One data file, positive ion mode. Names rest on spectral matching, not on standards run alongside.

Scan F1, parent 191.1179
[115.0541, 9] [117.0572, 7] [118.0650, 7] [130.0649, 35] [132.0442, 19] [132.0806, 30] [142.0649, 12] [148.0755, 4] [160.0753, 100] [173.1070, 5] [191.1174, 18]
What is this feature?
Ion C11H15N2O+, likely [M+H]+ of C11H14N2O; structure open. Class: Indoles and derivatives. Confidence 0.99. tR 0.9 min.
Structure candidates for C11H14N2O [M+H]+, most likely first: 18% 2-HO-NMT, CNCCC1C(=O)Nc2ccccc21 | 7% alline, CN1CCC2(O)c3ccccc3NC12 | 75% other
Annotated peaks: 191.1174 C11H15N2O+ (precursor) | 173.1070 C11H13N2+ (H2O lost) | 160.0753 C10H10NO+ (CH5N lost) | 142.0649 C10H8N+ (CH7NO lost) | 132.0806 C9H10N+ (C2H5NO lost) | 132.0442 C8H6NO+ (C3H9N lost) | 130.0649 C9H8N+ (C2H7NO lost) | 118.0650 C8H8N+ (C3H7NO lost) | 115.0541 C9H7+ (C2H8N2O lost)

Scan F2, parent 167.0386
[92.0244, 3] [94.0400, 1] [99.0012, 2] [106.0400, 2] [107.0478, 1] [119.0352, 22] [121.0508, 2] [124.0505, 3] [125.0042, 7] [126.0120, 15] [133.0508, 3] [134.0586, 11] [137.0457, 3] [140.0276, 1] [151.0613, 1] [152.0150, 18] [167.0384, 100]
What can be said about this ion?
Neutral formula C6H6N4S ([M+H]+); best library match Thiopurine s-methylether, SMILES CSc1ncnc2[nH]cnc12. Belongs to Organoheterocyclic compounds / Imidazopyrimidines. tR 0.6 min.
Annotated peaks: 167.0384 C6H7N4S+ (precursor) | 152.0150 C5H4N4S+• | 140.0276 C5H6N3S+ (HCN lost) | 134.0586 C6H6N4+• | 133.0508 C6H5N4+ (H2S lost) | 126.0120 C4H4N3S+ (C2H3N lost) | 125.0042 C4H3N3S+• | 121.0508 C5H5N4+ (CH2S lost) | 119.0352 C5H3N4+ (CH4S lost) | 106.0400 C5H4N3+ (CH3NS lost) | 99.0012 C3H3N2S+ (C3H4N2 lost) | 94.0400 C4H4N3+ (C2H3NS lost)

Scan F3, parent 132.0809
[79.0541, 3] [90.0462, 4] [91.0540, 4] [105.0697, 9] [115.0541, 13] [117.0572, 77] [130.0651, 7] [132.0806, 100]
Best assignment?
Ion formula C9H10N+; adduct and structure open. May be an in-source fragment. Confidence 1.00. tR 0.8 min.
Annotated peaks: 132.0806 C9H10N+ (precursor) | 117.0572 C8H7N+• | 115.0541 C9H7+ (NH3 lost) | 105.0697 C8H9+ (HCN lost) | 91.0540 C7H7+ (C2H3N lost)

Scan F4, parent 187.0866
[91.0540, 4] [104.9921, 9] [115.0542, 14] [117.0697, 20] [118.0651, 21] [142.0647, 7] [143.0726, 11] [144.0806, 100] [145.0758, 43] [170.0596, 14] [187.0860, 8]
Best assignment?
Ion formula C11H11N2O+; adduct and structure open. Confidence 1.00. tR 0.7 min.
Annotated peaks: 187.0860 C11H11N2O+ (precursor) | 170.0596 C11H8NO+ (NH3 lost) | 145.0758 C9H9N2+ (C2H2O lost) | 144.0806 C10H10N+ (HNCO lost) | 143.0726 C10H9N+• | 142.0647 C10H8N+ (CH3NO lost) | 118.0651 C8H8N+ (C3H3NO lost) | 117.0697 C9H9+ (C2H2N2O lost) | 115.0542 C9H7+ (C2H4N2O lost)

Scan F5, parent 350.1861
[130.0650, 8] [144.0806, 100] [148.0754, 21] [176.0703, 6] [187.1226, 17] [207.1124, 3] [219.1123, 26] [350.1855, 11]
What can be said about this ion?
Ion C21H24N3O2+, likely [M+H]+ of C21H23N3O2; structure open. Confidence 0.99. tR 0.7 min.
Annotated peaks: 350.1855 C21H24N3O2+ (precursor) | 219.1123 C12H15N2O2+ | 187.1226 C12H15N2+ | 176.0703 C10H10NO2+ | 148.0754 C9H10NO+ | 144.0806 C10H10N+ | 130.0650 C9H8N+

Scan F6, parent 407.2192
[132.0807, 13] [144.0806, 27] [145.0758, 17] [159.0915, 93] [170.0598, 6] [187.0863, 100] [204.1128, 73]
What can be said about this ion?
Ion formula C22H27N6O2+; adduct and structure open. Class: Indoles and derivatives. Confidence 0.99. tR 0.8 min.
Annotated peaks: 204.1128 C11H14N3O+ | 187.0863 C11H11N2O+ | 170.0598 C11H8NO+ | 159.0915 C10H11N2+ | 145.0758 C9H9N2+ | 144.0806 C10H10N+ | 132.0807 C9H10N+

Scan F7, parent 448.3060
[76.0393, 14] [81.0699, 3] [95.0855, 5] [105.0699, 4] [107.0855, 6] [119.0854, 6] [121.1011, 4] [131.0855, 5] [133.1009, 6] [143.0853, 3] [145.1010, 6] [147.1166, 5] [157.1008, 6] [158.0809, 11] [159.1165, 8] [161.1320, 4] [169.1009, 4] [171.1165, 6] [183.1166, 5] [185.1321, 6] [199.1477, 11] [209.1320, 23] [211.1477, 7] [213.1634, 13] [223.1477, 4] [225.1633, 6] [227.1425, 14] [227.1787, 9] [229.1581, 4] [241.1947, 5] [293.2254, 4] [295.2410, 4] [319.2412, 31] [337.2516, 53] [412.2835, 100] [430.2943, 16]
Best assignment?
Ion formula C26H42NO5+; adduct and structure open. Class: Steroids and steroid derivatives. Confidence 1.00. tR 0.6 min.
Annotated peaks: 430.2943 C26H40NO4+ (H2O lost) | 412.2835 C26H38NO3+ (2 H2O lost) | 337.2516 C24H33O+ | 319.2412 C24H31+ | 295.2410 C22H31+ | 241.1947 C18H25+ | 227.1787 C17H23+ | 227.1425 C16H19O+ | 225.1633 C17H21+ | 223.1477 C17H19+ | 213.1634 C16H21+ | 211.1477 C16H19+ | 209.1320 C16H17+ | 199.1477 C15H19+ | 185.1321 C14H17+ | 183.1166 C14H15+ | 171.1165 C13H15+ | 169.1009 C13H13+ | 159.1165 C12H15+ | 158.0809 C7H12NO3+ | 157.1008 C12H13+ | 147.1166 C11H15+ | 145.1010 C11H13+ | 133.1009 C10H13+ | 131.0855 C10H11+ | 121.1011 C9H13+ | 119.0854 C9H11+ | 107.0855 C8H11+ | 95.0855 C7H11+ | 76.0393 C2H6NO2+

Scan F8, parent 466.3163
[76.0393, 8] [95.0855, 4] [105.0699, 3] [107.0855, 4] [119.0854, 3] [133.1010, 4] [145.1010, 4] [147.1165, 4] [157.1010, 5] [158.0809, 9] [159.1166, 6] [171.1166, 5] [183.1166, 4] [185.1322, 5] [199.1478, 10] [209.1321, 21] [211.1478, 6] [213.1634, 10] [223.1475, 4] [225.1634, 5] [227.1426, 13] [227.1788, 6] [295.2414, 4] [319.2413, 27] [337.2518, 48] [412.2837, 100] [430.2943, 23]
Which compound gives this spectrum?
C26H43NO6, seen as [M+H]+. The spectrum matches glycocholic acid, CC(CCC(=O)NCC(=O)O)C1CCC2C3C(O)CC4CC(O)CCC4(C)C3CC(O)C12C (MSI level 2). tR 0.7 min.
Annotated peaks: 430.2943 C26H40NO4+ (2 H2O lost) | 412.2837 C26H38NO3+ (3 H2O lost) | 337.2518 C24H33O+ | 319.2413 C24H31+ | 227.1788 C17H23+ | 227.1426 C16H19O+ | 225.1634 C17H21+ | 223.1475 C17H19+ | 213.1634 C16H21+ | 211.1478 C16H19+ | 209.1321 C16H17+ | 199.1478 C15H19+ | 185.1322 C14H17+ | 183.1166 C14H15+ | 171.1166 C13H15+ | 159.1166 C12H15+ | 158.0809 C7H12NO3+ from *C(C)CCC(=O)NCC(=O)O | 157.1010 C12H13+ | 147.1165 C11H15+ | 145.1010 C11H13+ | 133.1010 C10H13+ | 119.0854 C9H11+ | 107.0855 C8H11+ | 105.0699 C8H9+ | 95.0855 C7H11+ | 76.0393 C2H6NO2+

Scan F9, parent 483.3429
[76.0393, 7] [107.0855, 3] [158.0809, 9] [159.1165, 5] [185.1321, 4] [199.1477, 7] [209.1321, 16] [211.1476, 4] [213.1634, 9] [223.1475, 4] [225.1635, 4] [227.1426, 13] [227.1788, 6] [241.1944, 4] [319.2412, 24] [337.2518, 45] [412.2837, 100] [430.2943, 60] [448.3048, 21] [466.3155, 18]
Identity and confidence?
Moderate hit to glycocholic acid, CC(CCC(=O)NCC(=O)O)C1CCC2C3C(O)CC4CC(O)CCC4(C)C3CC(O)C12C; C26H43NO6 as [M+NH4]+. The formula is firmer than the structure. Belongs to Steroids and steroid derivatives. tR 0.7 min.
Annotated peaks: 430.2943 C26H40NO4+ (2 H2O + NH3 lost) | 412.2837 C26H38NO3+ (H9NO3 lost) | 337.2518 C24H33O+ | 319.2412 C24H31+ | 241.1944 C18H25+ | 227.1788 C17H23+ | 227.1426 C16H19O+ | 225.1635 C17H21+ | 223.1475 C17H19+ | 213.1634 C16H21+ | 211.1476 C16H19+ | 209.1321 C16H17+ | 199.1477 C15H19+ | 185.1321 C14H17+ | 159.1165 C12H15+ | 158.0809 C7H12NO3+ | 107.0855 C8H11+ | 76.0393 C2H6NO2+

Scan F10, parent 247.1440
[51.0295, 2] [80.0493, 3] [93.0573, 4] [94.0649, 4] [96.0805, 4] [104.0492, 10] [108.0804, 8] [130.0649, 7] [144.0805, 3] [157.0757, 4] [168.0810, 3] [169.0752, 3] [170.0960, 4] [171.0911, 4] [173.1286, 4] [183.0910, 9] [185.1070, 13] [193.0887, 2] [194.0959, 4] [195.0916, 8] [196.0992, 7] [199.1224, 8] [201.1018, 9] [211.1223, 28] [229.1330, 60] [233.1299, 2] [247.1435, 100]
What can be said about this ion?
Ion formula C14H19N2O2+; adduct and structure open. Confidence 1.00. tR 0.6 min.
Annotated peaks: 247.1435 C14H19N2O2+ (precursor) | 229.1330 C14H17N2O+ (H2O lost) | 211.1223 C14H15N2+ (2 H2O lost) | 201.1018 C12H13N2O+ (C2H6O lost) | 199.1224 C13H15N2+ (CH4O2 lost) | 196.0992 C13H12N2+• | 195.0916 C13H11N2+ (CH8O2 lost) | 194.0959 C14H12N+ (2 H2O + NH3 lost) | 185.1070 C12H13N2+ (C2H6O2 lost) | 183.0910 C12H11N2+ (C2H8O2 lost) | 171.0911 C11H11N2+ (C3H8O2 lost) | 170.0960 C12H12N+ (C2H7NO2 lost) | 169.0752 C11H9N2+ (C3H10O2 lost) | 168.0810 C12H10N+ (C2H9NO2 lost) | 157.0757 C10H9N2+ (C4H10O2 lost) | 144.0805 C10H10N+ | 130.0649 C9H8N+ | 108.0804 C7H10N+ | 104.0492 C7H6N+ | 96.0805 C6H10N+ | 94.0649 C6H8N+ | 80.0493 C5H6N+

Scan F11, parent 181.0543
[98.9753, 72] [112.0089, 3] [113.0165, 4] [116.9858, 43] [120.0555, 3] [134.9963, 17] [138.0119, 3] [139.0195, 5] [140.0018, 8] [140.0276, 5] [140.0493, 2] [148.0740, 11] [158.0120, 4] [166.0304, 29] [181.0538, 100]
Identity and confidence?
No annotation. tR 0.8 min.

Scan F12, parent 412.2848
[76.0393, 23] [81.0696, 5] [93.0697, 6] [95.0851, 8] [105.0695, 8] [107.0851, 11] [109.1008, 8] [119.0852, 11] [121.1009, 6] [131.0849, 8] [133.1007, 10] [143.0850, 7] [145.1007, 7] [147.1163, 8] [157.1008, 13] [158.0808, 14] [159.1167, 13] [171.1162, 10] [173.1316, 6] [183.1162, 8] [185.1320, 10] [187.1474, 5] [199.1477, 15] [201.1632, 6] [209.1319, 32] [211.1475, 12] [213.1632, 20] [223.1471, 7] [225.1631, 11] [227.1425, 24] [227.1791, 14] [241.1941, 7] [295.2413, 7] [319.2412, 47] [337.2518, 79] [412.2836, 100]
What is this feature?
Ion formula C26H38NO3+; adduct and structure open. May be an in-source fragment. Confidence 0.99. May be an in-source fragment of F7. tR 0.7 min.
Annotated peaks: 412.2836 C26H38NO3+ (precursor) | 337.2518 C24H33O+ (C2H5NO2 lost) | 319.2412 C24H31+ (C2H7NO3 lost) | 295.2413 C22H31+ | 241.1941 C18H25+ | 227.1791 C17H23+ | 227.1425 C16H19O+ | 225.1631 C17H21+ | 223.1471 C17H19+ | 213.1632 C16H21+ | 211.1475 C16H19+ | 209.1319 C16H17+ | 201.1632 C15H21+ | 199.1477 C15H19+ | 187.1474 C14H19+ | 185.1320 C14H17+ | 183.1162 C14H15+ | 173.1316 C13H17+ | 171.1162 C13H15+ | 159.1167 C12H15+ | 158.0808 C7H12NO3+ | 157.1008 C12H13+ | 147.1163 C11H15+ | 145.1007 C11H13+ | 143.0850 C11H11+ | 133.1007 C10H13+ | 131.0849 C10H11+ | 121.1009 C9H13+ | 119.0852 C9H11+ | 109.1008 C8H13+ | 107.0851 C8H11+ | 105.0695 C8H9+ | 95.0851 C7H11+ | 93.0697 C7H9+ | 81.0696 C6H9+ | 76.0393 C2H6NO2+

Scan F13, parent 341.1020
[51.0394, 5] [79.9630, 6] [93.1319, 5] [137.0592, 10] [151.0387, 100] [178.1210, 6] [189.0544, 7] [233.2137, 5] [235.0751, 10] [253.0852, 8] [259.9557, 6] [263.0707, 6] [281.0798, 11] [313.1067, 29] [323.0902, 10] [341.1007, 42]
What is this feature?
Ion formula C19H17O6+; adduct and structure open. Confidence 0.98. tR 0.7 min.
Annotated peaks: 341.1007 C19H17O6+ (precursor) | 323.0902 C19H15O5+ (H2O lost) | 313.1067 C18H17O5+ (CO lost) | 281.0798 C17H13O4+ (C2H4O2 lost) | 263.0707 C17H11O3+ (C2H6O3 lost) | 253.0852 C16H13O3+ (C3H4O3 lost) | 235.0751 C16H11O2+ | 189.0544 C11H9O3+ | 151.0387 C8H7O3+ | 137.0592 C8H9O2+

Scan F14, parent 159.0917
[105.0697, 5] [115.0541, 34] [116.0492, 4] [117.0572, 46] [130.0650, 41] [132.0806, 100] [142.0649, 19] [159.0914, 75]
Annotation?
Ion formula C10H11N2+; adduct and structure open. Class: Indoles and derivatives. May be an in-source fragment. Confidence 1.00. tR 0.7 min.
Annotated peaks: 159.0914 C10H11N2+ (precursor) | 142.0649 C10H8N+ (NH3 lost) | 132.0806 C9H10N+ (HCN lost) | 130.0650 C9H8N+ (CH3N lost) | 117.0572 C8H7N+• | 115.0541 C9H7+ (CH4N2 lost) | 105.0697 C8H9+ (C2H2N2 lost)

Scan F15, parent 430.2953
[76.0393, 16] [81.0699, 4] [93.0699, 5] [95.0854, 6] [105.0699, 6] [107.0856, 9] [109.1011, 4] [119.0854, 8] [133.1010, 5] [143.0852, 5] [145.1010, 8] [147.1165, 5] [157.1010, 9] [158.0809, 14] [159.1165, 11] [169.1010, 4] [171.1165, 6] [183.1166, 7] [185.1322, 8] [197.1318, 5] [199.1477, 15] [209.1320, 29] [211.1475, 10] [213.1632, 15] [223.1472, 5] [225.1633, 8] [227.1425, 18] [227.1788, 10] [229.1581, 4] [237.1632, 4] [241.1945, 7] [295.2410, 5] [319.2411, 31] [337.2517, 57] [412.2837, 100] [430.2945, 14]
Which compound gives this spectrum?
Ion formula C26H40NO4+; adduct and structure open. Class: Steroids and steroid derivatives. Confidence 1.00. tR 0.6 min.
Annotated peaks: 430.2945 C26H40NO4+ (precursor) | 412.2837 C26H38NO3+ (H2O lost) | 337.2517 C24H33O+ (C2H7NO3 lost) | 319.2411 C24H31+ | 295.2410 C22H31+ | 241.1945 C18H25+ | 237.1632 C18H21+ | 229.1581 C16H21O+ | 227.1788 C17H23+ | 227.1425 C16H19O+ | 225.1633 C17H21+ | 223.1472 C17H19+ | 213.1632 C16H21+ | 211.1475 C16H19+ | 209.1320 C16H17+ | 199.1477 C15H19+ | 197.1318 C15H17+ | 185.1322 C14H17+ | 183.1166 C14H15+ | 171.1165 C13H15+ | 169.1010 C13H13+ | 159.1165 C12H15+ | 158.0809 C7H12NO3+ | 157.1010 C12H13+ | 147.1165 C11H15+ | 145.1010 C11H13+ | 143.0852 C11H11+ | 133.1010 C10H13+ | 119.0854 C9H11+ | 107.0856 C8H11+ | 105.0699 C8H9+ | 95.0854 C7H11+ | 93.0699 C7H9+ | 81.0699 C6H9+ | 76.0393 C2H6NO2+

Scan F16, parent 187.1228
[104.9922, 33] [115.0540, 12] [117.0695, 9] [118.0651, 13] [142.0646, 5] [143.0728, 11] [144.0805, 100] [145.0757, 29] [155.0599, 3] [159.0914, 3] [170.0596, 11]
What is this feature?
Ion C12H15N2+, likely [M+H]+ of C12H14N2; structure open. Confidence 0.92. tR 0.9 min.
Annotated peaks: 145.0757 C9H9N2+ (C3H6 lost) | 144.0805 C10H10N+ (C2H5N lost) | 143.0728 C10H9N+• | 142.0646 C10H8N+ (C2H7N lost) | 118.0651 C8H8N+ (C4H7N lost) | 117.0695 C9H9+ (C3H6N2 lost) | 115.0540 C9H7+ (C3H8N2 lost)

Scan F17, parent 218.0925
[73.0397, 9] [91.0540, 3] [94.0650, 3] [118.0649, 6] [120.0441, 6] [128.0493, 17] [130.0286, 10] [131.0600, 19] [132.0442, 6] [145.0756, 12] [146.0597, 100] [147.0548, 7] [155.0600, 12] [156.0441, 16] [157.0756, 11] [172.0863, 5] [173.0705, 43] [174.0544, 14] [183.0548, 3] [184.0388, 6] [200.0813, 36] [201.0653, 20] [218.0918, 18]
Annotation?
Ion C11H12N3O2+, likely [M+H]+ of C11H11N3O2; structure open. Confidence 0.91. tR 0.8 min.
Structure candidates for C11H11N3O2 [M+H]+, most likely first: 16% O=C1NNCC2Nc3ccccc3C(=O)C12 | 6% NC1CC2(NC1=O)C(=O)Nc1ccccc12 (in silico) | 78% other
Annotated peaks: 218.0918 C11H12N3O2+ (precursor) | 201.0653 C11H9N2O2+ (NH3 lost) | 200.0813 C11H10N3O+ (H2O lost) | 174.0544 C10H8NO2+ (CH4N2 lost) | 173.0705 C10H9N2O+ (CH3NO lost) | 172.0863 C10H10N3+ (CH2O2 lost) | 157.0756 C10H9N2+ (CH3NO2 lost) | 156.0441 C10H6NO+ (CH6N2O lost) | 155.0600 C10H7N2+ (CH5NO2 lost) | 147.0548 C8H7N2O+ (C3H5NO lost) | 146.0597 C9H8NO+ (C2H4N2O lost) | 145.0756 C9H9N2+ (C2H3NO2 lost) | 132.0442 C8H6NO+ (C3H6N2O lost) | 131.0600 C8H7N2+ (C3H5NO2 lost) | 128.0493 C9H6N+ (C2H6N2O2 lost) | 120.0441 C7H6NO+ (C4H6N2O lost) | 118.0649 C8H8N+ | 73.0397 C2H5N2O+

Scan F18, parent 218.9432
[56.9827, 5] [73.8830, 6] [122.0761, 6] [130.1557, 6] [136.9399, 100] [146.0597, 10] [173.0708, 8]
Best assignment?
Not annotated. tR 0.8 min.

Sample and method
MS platform: Thermo Fusion
Method: positive ion mode
Run type: standard
Material: metabolite standards
Dataset: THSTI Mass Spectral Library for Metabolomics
Keywords: metabolomics, standards
